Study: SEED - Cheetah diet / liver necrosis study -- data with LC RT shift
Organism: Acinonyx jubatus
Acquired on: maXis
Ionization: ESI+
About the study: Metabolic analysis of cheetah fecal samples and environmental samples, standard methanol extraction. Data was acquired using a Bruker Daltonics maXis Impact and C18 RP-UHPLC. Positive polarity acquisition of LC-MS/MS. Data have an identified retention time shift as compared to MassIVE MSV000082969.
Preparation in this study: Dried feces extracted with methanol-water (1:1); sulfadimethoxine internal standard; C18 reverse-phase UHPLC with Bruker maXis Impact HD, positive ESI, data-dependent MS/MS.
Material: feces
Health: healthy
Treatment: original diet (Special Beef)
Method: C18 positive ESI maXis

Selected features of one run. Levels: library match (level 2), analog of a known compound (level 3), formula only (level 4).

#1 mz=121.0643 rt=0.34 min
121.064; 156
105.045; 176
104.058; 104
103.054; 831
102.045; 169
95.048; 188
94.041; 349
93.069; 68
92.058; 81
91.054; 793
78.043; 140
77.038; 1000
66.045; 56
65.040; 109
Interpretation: Ion formula C8H9O+; adduct and structure open. Confidence 1.00.
Assigned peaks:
77.038: C6H5+ (C2H4O lost)
91.054: C7H7+ (CH2O lost)
93.069: C7H9+ (CO lost)
94.041: C6H6O+•
95.048: C6H7O+ (C2H2 lost)
103.054: C8H7+ (H2O lost)
121.064: C8H9O+ (precursor)

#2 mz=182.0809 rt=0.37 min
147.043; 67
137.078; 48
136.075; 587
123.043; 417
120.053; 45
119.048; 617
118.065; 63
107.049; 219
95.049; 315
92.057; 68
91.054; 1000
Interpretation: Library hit: Tyrosine; C9H11NO3; [M+H]+; C(N)(Cc1ccc(O)cc1)C(=O)O. Belongs to Organic acids and derivatives / Carboxylic acids and derivatives.
Assigned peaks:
91.054: C7H7+ benzyl/tropylium
95.049: C6H7O+ (*c1ccc(O)cc1)
107.049: C7H7O+ hydroxybenzyl
118.065: C8H8N+ (CH2O2 + H2O lost)
119.048: C8H7O+ (CH5NO2 lost)
123.043: C7H7O2+ (C2H5NO lost)
136.075: C8H10NO+ tyrosine immonium
147.043: C9H7O2+ (H2O + NH3 lost)

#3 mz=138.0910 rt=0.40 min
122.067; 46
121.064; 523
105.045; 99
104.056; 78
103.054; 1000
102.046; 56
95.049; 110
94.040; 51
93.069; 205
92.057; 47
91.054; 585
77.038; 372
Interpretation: Putatively Tyramine (C8H11NO, [M+H]+): NCCc1ccc(O)cc1. (Benzenoids > Benzene and substituted derivatives).
Assigned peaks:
77.038: C6H5+ phenyl
91.054: C7H7+ benzyl/tropylium
93.069: C7H9+ (CH3NO lost)
95.049: C6H7O+ (C2H5N lost)
103.054: C8H7+ (H2O + NH3 lost)
121.064: C8H9O+ (NH3 lost)

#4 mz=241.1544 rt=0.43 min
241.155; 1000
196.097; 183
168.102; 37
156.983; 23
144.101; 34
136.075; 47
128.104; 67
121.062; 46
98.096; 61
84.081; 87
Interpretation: Ion formula C12H21N2O3+; adduct and structure open. Confidence 0.95.
Assigned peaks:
84.081: C5H10N+
98.096: C6H12N+
136.075: C8H10NO+
144.101: C7H14NO2+ (C5H7NO lost)
168.102: C9H14NO2+ (C3H7NO lost)
196.097: C10H14NO3+ (C2H7N lost)
241.155: C12H21N2O3+ (precursor)

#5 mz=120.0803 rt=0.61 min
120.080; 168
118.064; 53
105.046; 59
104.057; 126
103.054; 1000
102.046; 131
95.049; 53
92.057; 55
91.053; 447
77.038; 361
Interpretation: Ion formula C8H10N+; adduct and structure open. Confidence 1.00.
Assigned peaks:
77.038: C6H5+ (C2H5N lost)
91.053: C7H7+ (CH3N lost)
102.046: C8H6+•
103.054: C8H7+ (NH3 lost)
120.080: C8H10N+ (precursor)

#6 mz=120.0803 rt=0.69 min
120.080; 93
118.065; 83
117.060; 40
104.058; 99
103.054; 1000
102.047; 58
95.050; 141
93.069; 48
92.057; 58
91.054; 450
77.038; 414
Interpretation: Ion formula C8H10N+; adduct and structure open. Confidence 1.00.
Assigned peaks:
77.038: C6H5+ (C2H5N lost)
91.054: C7H7+ (CH3N lost)
93.069: C7H9+ (HCN lost)
103.054: C8H7+ (NH3 lost)
120.080: C8H10N+ (precursor)

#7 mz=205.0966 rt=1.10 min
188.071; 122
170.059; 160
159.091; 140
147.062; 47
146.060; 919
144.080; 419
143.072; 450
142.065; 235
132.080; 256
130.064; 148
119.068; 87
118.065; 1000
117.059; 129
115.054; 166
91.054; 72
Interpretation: C11H12N2O2, seen as [M+H]+. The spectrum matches Tryptophan, NC(Cc1c[nH]c2ccccc12)C(=O)O (MSI level 2). Regioisomers cannot be ruled out by MS2. Compound class: Organoheterocyclic compounds > Indoles and derivatives.
Assigned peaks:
91.054: C7H7+
115.054: C9H7+ (C2H6N2O2 lost)
118.065: C8H8N+ (*c1c[nH]c2ccccc12)
130.064: C9H8N+ indolylmethyl (quinolinium)
132.080: C9H10N+ (*Cc1c[nH]c2ccccc12)
142.065: C10H8N+ (CH5NO2 lost)
143.072: C10H9N+•
144.080: C10H10N+ (CH3NO2 lost)
146.060: C9H8NO+ (C2H5NO lost)
159.091: C10H11N2+ tryptophan immonium
170.059: C11H8NO+ (H2O + NH3 lost)
188.071: C11H10NO2+ (NH3 lost)

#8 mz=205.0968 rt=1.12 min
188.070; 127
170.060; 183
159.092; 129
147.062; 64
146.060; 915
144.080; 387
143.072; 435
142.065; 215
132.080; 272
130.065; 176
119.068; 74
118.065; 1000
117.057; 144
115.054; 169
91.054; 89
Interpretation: C11H12N2O2, seen as [M+H]+. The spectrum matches Tryptophan, NC(Cc1c[nH]c2ccccc12)C(=O)O (MSI level 2). (Organoheterocyclic compounds > Indoles and derivatives).
Assigned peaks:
91.054: C7H7+
115.054: C9H7+ (C2H6N2O2 lost)
117.057: C8H7N+•
118.065: C8H8N+ (*c1c[nH]c2ccccc12)
130.065: C9H8N+ indolylmethyl (quinolinium)
132.080: C9H10N+ (*Cc1c[nH]c2ccccc12)
142.065: C10H8N+ (CH5NO2 lost)
143.072: C10H9N+•
144.080: C10H10N+ (CH3NO2 lost)
146.060: C9H8NO+ (C2H5NO lost)
159.092: C10H11N2+ tryptophan immonium
170.060: C11H8NO+ (H2O + NH3 lost)
188.070: C11H10NO2+ (NH3 lost)

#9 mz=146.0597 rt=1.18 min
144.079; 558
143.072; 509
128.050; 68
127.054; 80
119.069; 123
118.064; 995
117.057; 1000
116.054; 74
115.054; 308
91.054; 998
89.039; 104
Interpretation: Ion formula C9H8NO+; adduct and structure open. Likely class: Indoles and derivatives. Possibly formed in the source. Confidence 1.00.
Assigned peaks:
89.039: C7H5+ (C2H3NO lost)
91.054: C7H7+ (C2HNO lost)
117.057: C8H7N+•
118.064: C8H8N+ (CO lost)
128.050: C9H6N+ (H2O lost)

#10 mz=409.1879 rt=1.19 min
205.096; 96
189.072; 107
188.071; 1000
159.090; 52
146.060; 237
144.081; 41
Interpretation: Ion formula C22H25N4O4+; adduct and structure open. Likely class: Indoles and derivatives. Confidence 0.99.
Possible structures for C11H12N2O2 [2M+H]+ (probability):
Tryptophan, NC(Cc1c[nH]c2ccccc12)C(=O)O (0.30)
other (0.70)
Assigned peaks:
144.081: C10H10N+
146.060: C9H8NO+
159.090: C10H11N2+
188.071: C11H10NO2+
205.096: C11H13N2O2+

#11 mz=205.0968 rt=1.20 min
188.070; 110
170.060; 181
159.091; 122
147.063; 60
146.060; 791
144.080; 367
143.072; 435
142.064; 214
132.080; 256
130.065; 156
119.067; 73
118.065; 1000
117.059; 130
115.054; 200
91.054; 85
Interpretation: Level 2: Tryptophan | C11H12N2O2 | [M+H]+ | c1cccc2c(CC(N)C(=O)O)c[nH]c12. Compound class: Organoheterocyclic compounds > Indoles and derivatives.
Assigned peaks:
91.054: C7H7+
115.054: C9H7+ (C2H6N2O2 lost)
118.065: C8H8N+ (*c1c[nH]c2ccccc12)
130.065: C9H8N+ indolylmethyl (quinolinium)
132.080: C9H10N+ (*Cc1c[nH]c2ccccc12)
142.064: C10H8N+ (CH5NO2 lost)
143.072: C10H9N+•
144.080: C10H10N+ (CH3NO2 lost)
146.060: C9H8NO+ (C2H5NO lost)
159.091: C10H11N2+ tryptophan immonium
170.060: C11H8NO+ (H2O + NH3 lost)
188.070: C11H10NO2+ (NH3 lost)

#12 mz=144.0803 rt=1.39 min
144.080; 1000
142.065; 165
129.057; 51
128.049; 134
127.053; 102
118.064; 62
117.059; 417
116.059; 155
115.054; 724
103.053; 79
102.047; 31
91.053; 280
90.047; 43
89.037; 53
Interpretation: Ion formula C10H10N+; adduct and structure open. Likely class: Indoles and derivatives. Confidence 1.00.
Assigned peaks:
91.053: C7H7+ (C3H3N lost)
115.054: C9H7+ (CH3N lost)
127.053: C10H7+ (NH3 lost)
128.049: C9H6N+ (CH4 lost)
144.080: C10H10N+ (precursor)

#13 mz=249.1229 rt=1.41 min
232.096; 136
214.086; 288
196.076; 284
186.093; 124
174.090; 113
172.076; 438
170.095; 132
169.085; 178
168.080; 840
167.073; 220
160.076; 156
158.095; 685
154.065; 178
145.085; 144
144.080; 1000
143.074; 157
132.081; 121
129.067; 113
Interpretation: Likely formula C13H16N2O3 ([M+H]+, ion C13H17N2O3+). Confidence 0.82.
Possible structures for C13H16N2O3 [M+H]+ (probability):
2-amino-3-[2-(2-hydroxyethyl)-1H-indol-3-yl]propanoic acid, NC(Cc1c(CCO)[nH]c2ccccc12)C(=O)O (0.26)
NC(CC12COCC1Nc1ccccc12)C(=O)O (0.06)
NC(CC12CCOC1Nc1ccccc12)C(=O)O (0.04)
NC(CC12OCCC1Nc1ccccc12)C(=O)O (0.04)
other (0.60)
Assigned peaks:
132.081: C9H10N+
144.080: C10H10N+
154.065: C11H8N+ (C2H9NO3 lost)
158.095: C11H12N+ (C2H5NO3 lost)
167.073: C12H9N+•
168.080: C12H10N+ (CH7NO3 lost)
172.076: C11H10NO+ (C2H7NO2 lost)
174.090: C11H12NO+ (C2H5NO2 lost)
196.076: C13H10NO+ (2 H2O + NH3 lost)
214.086: C13H12NO2+ (H2O + NH3 lost)
232.096: C13H14NO3+ (NH3 lost)

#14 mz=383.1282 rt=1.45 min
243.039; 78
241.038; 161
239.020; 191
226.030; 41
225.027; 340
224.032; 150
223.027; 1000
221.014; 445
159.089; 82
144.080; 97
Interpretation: Best formula C16H20FN4O4P as [M+H]+; not identified further.
Assigned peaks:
144.080: C10H10N+
223.027: C6H9FN2O4P+
241.038: C9H10N2O4P+

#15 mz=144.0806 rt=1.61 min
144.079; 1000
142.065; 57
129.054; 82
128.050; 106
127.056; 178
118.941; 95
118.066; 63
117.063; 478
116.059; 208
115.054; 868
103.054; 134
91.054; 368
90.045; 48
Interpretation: Ion formula C10H10N+; adduct and structure open. Likely class: Indoles and derivatives. Confidence 1.00.
Assigned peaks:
91.054: C7H7+ (C3H3N lost)
103.054: C8H7+ (C2H3N lost)
115.054: C9H7+ (CH3N lost)
128.050: C9H6N+ (CH4 lost)
144.079: C10H10N+ (precursor)

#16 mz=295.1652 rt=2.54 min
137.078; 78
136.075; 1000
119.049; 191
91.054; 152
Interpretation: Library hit: H-Tyr-Leu-OH; C15H22N2O4; [M+H]+; CC(C)CC(NC(=O)C(N)Cc1ccc(O)cc1)C(=O)O. The isomer H-Tyr-Ile-OH (CCC(C)C(NC(=O)C(N)Cc1ccc(O)cc1)C(=O)O) fits about as well. (Organic acids and derivatives > Carboxylic acids and derivatives).
Assigned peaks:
91.054: C7H7+
119.049: C8H7O+
136.075: C8H10NO+

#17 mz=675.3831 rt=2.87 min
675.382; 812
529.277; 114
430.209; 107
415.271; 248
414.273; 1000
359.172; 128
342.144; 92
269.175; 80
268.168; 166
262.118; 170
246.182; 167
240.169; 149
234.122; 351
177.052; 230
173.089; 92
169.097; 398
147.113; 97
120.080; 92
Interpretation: Likely formula C32H50N8O8 ([M+H]+, ion C32H51N8O8+). Likely class: Carboxylic acids and derivatives. Confidence 0.93.
Possible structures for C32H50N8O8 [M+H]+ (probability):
CC(NC(=O)C1CCCN1C(=O)C(Cc1ccccc1)NC(=O)C(N)CC(N)=O)C(=O)NC(C(=O)NC(CCCCN)C(=O)O)C(C)C (in silico) (0.22)
other (0.78)
Assigned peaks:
120.080: C8H10N+
147.113: C6H15N2O2+
169.097: C8H13N2O2+
177.052: C6H5N6O+
234.122: C12H16N3O2+
240.169: C12H22N3O2+
262.118: C13H16N3O3+
268.168: C18H22NO+
675.382: C32H51N8O8+ (precursor)

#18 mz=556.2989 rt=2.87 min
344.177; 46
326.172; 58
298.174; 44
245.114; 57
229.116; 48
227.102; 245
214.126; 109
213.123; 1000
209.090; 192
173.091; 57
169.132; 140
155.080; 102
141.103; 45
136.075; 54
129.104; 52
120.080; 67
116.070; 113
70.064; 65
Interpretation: Likely formula C25H41N5O9 ([M+H]+, ion C25H42N5O9+). Confidence 0.95.
Possible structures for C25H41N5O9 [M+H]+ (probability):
CC(=O)NC(C(=O)NC(C(=O)NC(C(=O)N1CCCC1C(=O)N1CCCC1C(=O)O)C(C)C)C(C)O)C(C)O (in silico) (0.21)
other (0.79)
Assigned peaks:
70.064: C4H8N+
116.070: C5H10NO2+
120.080: C8H10N+
136.075: C8H10NO+
141.103: C7H13N2O+
155.080: C7H11N2O2+
173.091: C7H13N2O3+
209.090: C8H11N5O2+•
213.123: C10H17N2O3+
227.102: C10H15N2O4+
344.177: C10H26N5O8+

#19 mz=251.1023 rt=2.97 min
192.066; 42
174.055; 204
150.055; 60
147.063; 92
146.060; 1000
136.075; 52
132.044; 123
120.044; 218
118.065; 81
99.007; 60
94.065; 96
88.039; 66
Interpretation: C12H14N2O4, [M+H]+: CC(=O)NC(CC(=O)c1ccccc1N)C(=O)O or an isomer (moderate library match).
Assigned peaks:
88.039: C3H6NO2+
94.065: C6H8N+
99.007: C4H3O3+
120.044: C7H6NO+
132.044: C8H6NO+
136.075: C8H10NO+
146.060: C9H8NO+
150.055: C8H8NO2+
174.055: C10H8NO2+ (C2H7NO2 lost)
192.066: C10H10NO3+ (C2H5NO lost)

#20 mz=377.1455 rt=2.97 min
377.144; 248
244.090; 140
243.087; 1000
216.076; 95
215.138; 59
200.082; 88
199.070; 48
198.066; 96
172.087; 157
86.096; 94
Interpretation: Best structure, with high confidence: Riboflavin, Cc1cc2nc3c(=O)[nH]c(=O)nc-3n(CC(O)C(O)C(O)CO)c2cc1C (C17H20N4O6, [M+H]+). Likely class: Pteridines and derivatives. Confidence 0.91.
Possible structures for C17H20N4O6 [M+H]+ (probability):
Riboflavin, Cc1cc2nc3c(=O)[nH]c(=O)nc-3n(CC(O)C(O)C(O)CO)c2cc1C (0.91)
other (0.09)
Assigned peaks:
86.096: C5H12N+
172.087: C10H10N3+
198.066: C11H8N3O+
199.070: C8H11N2O4+
200.082: C11H10N3O+
216.076: C11H10N3O2+
243.087: C12H11N4O2+ (*n1c2nc(=O)[nH]c(=O)c-2nc2cc(C)c(C)cc21)
377.144: C17H21N4O6+ (precursor)

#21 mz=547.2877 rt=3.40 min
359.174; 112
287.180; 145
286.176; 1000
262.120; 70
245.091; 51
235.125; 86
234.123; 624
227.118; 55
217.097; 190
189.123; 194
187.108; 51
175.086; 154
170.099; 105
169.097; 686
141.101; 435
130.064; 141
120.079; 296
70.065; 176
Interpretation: Likely formula C26H38N6O7 ([M+H]+, ion C26H39N6O7+). Likely class: Polypeptides. Confidence 0.98.
Possible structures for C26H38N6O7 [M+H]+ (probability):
CC(NC(=O)C1CCCN1C(=O)C(Cc1ccccc1)NC(=O)C(N)CC(N)=O)C(=O)NC(C(=O)O)C(C)C (in silico) (0.23)
other (0.77)
Assigned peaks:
70.065: C4H8N+
130.064: C9H8N+
141.101: C7H13N2O+
169.097: C8H13N2O2+
175.086: C10H11N2O+
187.108: C8H15N2O3+
189.123: C8H17N2O3+
217.097: C12H13N2O2+
227.118: C14H15N2O+
234.123: C12H16N3O2+
245.091: C13H13N2O3+
286.176: C13H24N3O4+
359.174: C23H23N2O2+

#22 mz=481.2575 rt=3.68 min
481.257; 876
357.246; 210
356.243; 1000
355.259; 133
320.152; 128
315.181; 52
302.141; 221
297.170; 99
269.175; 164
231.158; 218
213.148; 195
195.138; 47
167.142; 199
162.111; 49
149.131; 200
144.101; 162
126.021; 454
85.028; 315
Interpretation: Likely formula C21H40N2O8S ([M+H]+, ion C21H41N2O8S+). Likely class: Fatty Acyls. Confidence 0.96.
Possible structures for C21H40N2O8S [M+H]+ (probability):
C[N+](C)(C)CC(CC(=O)[O-])OC(=O)CCCCCCCCCCC(=O)NCCS(=O)(=O)O (in silico) (0.22)
other (0.78)
Assigned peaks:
85.028: C4H5O2+
126.021: C2H8NO3S+
144.101: C7H14NO2+
149.131: C11H17+
162.111: C7H16NO3+
167.142: C11H19O+
195.138: C12H19O2+
213.148: C12H21O3+
231.158: C12H23O4+
269.175: C15H25O4+
297.170: C16H25O5+
302.141: C14H24NO4S+
320.152: C14H26NO5S+
355.259: C19H35N2O4+
356.243: C19H34NO5+
481.257: C21H41N2O8S+ (precursor)

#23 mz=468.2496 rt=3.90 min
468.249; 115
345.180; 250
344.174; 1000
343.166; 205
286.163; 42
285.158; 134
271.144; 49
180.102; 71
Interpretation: Ion formula C26H34N3O5+; adduct and structure open. Possibly formed in the source. Confidence 0.92.
Assigned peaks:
180.102: C10H14NO2+
271.144: C16H19N2O2+
285.158: C17H21N2O2+
344.174: C19H24N2O4+•
468.249: C26H34N3O5+ (precursor)

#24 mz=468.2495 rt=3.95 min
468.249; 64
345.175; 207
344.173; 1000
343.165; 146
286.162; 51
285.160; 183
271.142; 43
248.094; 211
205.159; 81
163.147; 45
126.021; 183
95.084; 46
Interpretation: Ion formula C26H34N3O5+; adduct and structure open. Possibly formed in the source. Confidence 0.90.
Assigned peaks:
95.084: C7H11+
163.147: C12H19+
205.159: C14H21O+
248.094: C16H12N2O+•
271.142: C16H19N2O2+
285.160: C17H21N2O2+
343.165: C19H23N2O4+
344.173: C19H24N2O4+•
468.249: C26H34N3O5+ (precursor)

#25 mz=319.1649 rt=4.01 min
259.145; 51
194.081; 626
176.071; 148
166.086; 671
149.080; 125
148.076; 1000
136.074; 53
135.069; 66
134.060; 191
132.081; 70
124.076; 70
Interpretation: Likely formula C17H22N2O4 ([M+H]+, ion C17H23N2O4+). Confidence 0.88.
Assigned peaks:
124.076: C7H10NO+
132.081: C9H10N+
134.060: C8H8NO+
148.076: C9H10NO+
166.086: C9H12NO2+
176.071: C10H10NO2+
194.081: C10H12NO3+

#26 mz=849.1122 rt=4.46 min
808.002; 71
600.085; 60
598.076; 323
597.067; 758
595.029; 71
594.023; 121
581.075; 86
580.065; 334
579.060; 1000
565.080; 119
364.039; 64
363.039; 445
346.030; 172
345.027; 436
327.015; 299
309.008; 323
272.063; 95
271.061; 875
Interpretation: Not annotated.

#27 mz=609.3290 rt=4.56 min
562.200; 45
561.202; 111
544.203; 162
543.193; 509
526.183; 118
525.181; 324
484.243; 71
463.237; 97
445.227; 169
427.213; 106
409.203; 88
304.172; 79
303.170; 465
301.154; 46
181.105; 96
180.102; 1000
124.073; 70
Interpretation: Likely formula C33H44N4O7 ([M+H]+, ion C33H45N4O7+). Likely class: Tetrapyrroles and derivatives. Confidence 0.91.
Possible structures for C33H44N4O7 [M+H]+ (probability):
CCC1=C(C)C(Cc2[nH]c(Cc3[nH]c(CC4NC(=O)C(C)=C4CCO)c(C)c3CCC(=O)O)c(CCC(=O)O)c2C)NC1=O (0.23)
CC=C1C(=O)NC(Cc2[nH]c(Cc3[nH]c(=CC4NC(=O)C(C)C4CC)c(=CO)c3CCC(=O)O)c(CCC(=O)O)c2C)C1C (0.06)
CCC1C(=O)NC(Cc2[nH]c(Cc3[nH]c(C=C4NC(=O)C(C)C4CC)c(C)c3CCC(=O)O)c(CCC(=O)O)c2C)C1=CO (0.05)
other (0.66)
Assigned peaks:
180.102: C10H14NO2+
301.154: C17H21N2O3+
303.170: C17H23N2O3+
427.213: C28H29NO3+•
445.227: C31H29N2O+
463.237: C31H31N2O2+
484.243: C26H34N3O6+

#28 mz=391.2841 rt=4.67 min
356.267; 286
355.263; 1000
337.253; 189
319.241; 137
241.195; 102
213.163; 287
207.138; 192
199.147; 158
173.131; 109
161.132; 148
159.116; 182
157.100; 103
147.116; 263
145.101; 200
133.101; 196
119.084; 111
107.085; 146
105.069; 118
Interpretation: Level 2: cholic acid | C24H40O5 | [M+H-H2O]+ | CC(CCC(=O)O)C1CCC2C3C(O)CC4CC(O)CCC4(C)C3CC(O)C12C The isomer 3a,4b,7a-trihydroxy-5b-cholanoic acid (CC(CCC(=O)O)C1CCC2C3C(O)CC4C(O)C(O)CCC4(C)C3CCC12C) fits about as well. Class: Lipids and lipid-like molecules / Steroids and steroid derivatives.
Assigned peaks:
105.069: C8H9+
107.085: C8H11+
119.084: C9H11+
133.101: C10H13+
145.101: C11H13+
147.116: C11H15+
157.100: C12H13+
159.116: C12H15+
161.132: C12H17+
199.147: C15H19+
207.138: C13H19O2+
213.163: C16H21+
241.195: C18H25+
319.241: C24H31+ (H8O4 lost)
337.253: C24H33O+ (3 H2O lost)
355.263: C24H35O2+ (2 H2O lost)

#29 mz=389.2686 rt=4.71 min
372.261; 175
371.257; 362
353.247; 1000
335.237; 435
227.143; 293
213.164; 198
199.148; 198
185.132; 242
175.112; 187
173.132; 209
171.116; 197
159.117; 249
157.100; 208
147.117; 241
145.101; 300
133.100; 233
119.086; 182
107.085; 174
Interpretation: Ion formula C24H37O4+; adduct and structure open. Likely class: Steroids and steroid derivatives. Confidence 0.99.
Assigned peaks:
107.085: C8H11+
119.086: C9H11+
133.100: C10H13+
145.101: C11H13+
147.117: C11H15+
157.100: C12H13+
159.117: C12H15+
171.116: C13H15+
173.132: C13H17+
175.112: C12H15O+
185.132: C14H17+
199.148: C15H19+
213.164: C16H21+
227.143: C16H19O+
335.237: C24H31O+ (3 H2O lost)
353.247: C24H33O2+ (2 H2O lost)
371.257: C24H35O3+ (H2O lost)
